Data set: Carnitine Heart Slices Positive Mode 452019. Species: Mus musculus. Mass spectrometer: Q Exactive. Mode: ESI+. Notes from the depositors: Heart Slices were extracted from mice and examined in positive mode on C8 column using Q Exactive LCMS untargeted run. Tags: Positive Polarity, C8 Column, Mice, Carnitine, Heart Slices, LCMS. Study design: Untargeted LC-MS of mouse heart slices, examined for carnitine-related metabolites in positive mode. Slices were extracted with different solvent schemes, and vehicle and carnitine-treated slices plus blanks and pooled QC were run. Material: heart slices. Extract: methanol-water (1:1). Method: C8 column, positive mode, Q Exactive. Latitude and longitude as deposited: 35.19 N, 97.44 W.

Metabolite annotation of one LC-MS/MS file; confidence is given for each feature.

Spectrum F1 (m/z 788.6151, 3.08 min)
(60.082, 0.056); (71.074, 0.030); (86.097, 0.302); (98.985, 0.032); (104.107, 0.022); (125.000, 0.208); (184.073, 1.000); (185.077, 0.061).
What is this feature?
[M+H]+ of PC 36:1, C44H86NO8P (rule-based lipid annotation).
Peak formulas, by exact mass: 184.073 C5H15NO4P+ | 125.000 C2H6O4P+ | 86.097 C5H12N+ | 60.082 C3H10N+

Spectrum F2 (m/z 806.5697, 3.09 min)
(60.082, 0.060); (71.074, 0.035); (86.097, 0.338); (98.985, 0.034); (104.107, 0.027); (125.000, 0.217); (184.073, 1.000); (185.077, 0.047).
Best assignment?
Lipid: PC 38:6 (C46H80NO8P, [M+H]+).
Peak formulas, by exact mass: 184.073 C5H15NO4P+ | 125.000 C2H6O4P+ | 86.097 C5H12N+ | 60.082 C3H10N+

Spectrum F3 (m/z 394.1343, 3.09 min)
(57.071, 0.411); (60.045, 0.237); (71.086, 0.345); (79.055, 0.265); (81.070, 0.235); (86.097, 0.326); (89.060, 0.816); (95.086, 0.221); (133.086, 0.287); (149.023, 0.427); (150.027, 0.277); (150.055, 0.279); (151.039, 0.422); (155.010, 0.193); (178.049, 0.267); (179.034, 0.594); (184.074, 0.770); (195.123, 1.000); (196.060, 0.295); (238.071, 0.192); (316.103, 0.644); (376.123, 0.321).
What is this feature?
The ion is best explained as C15H24NO11+.
Peak formulas, by exact mass: 316.103 C13H18NO8+ loss of C2H6O3 | 196.060 C9H10NO4+ loss of C6H14O7 | 195.123 C8H19O5+ loss of C7H5NO6 | 184.074 C9H12O4+• | 179.034 C9H7O4+ | 178.049 C9H8NO3+ | 151.039 C8H7O3+ | 150.055 C8H8NO2+ | 149.023 C8H5O3+ | 133.086 C6H13O3+ | 95.086 C7H11+ | 89.060 C4H9O2+ | 86.097 C5H12N+ | 81.070 C6H9+ | 79.055 C6H7+ | 71.086 C5H11+ | 60.045 C2H6NO+ | 57.071 C4H9+

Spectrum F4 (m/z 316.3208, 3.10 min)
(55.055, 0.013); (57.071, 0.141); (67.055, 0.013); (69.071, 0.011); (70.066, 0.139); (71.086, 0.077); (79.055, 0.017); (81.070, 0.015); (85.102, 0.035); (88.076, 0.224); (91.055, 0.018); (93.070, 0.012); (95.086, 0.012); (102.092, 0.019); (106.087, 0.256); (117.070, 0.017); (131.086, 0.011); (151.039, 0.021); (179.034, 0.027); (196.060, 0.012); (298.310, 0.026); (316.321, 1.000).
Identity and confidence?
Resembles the [M+H]+ spectrum of Lauryldiethanolamine (CCCCCCCCCCCCN(CCO)CCO, m/z 274.2741); the precursor differs by +C3H6. 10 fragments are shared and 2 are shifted. Likely C19H41NO2, observed as [M+H]+. Most simply C3H6 more (longer chain), position undetermined. The link is tentative.
Peak formulas, by exact mass: 316.321 C19H42NO2+ (precursor) | 106.087 C4H12NO2+ | 102.092 C5H12NO+ | 88.076 C4H10NO+ | 85.102 C6H13+ | 71.086 C5H11+ | 70.066 C4H8N+ | 69.071 C5H9+ | 57.071 C4H9+ | 55.055 C4H7+

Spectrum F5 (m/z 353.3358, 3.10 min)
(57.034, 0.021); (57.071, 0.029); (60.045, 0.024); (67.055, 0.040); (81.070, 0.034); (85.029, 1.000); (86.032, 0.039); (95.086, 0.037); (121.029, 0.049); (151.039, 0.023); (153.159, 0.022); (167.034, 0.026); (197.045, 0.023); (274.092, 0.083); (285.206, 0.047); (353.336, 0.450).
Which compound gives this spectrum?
No annotation.
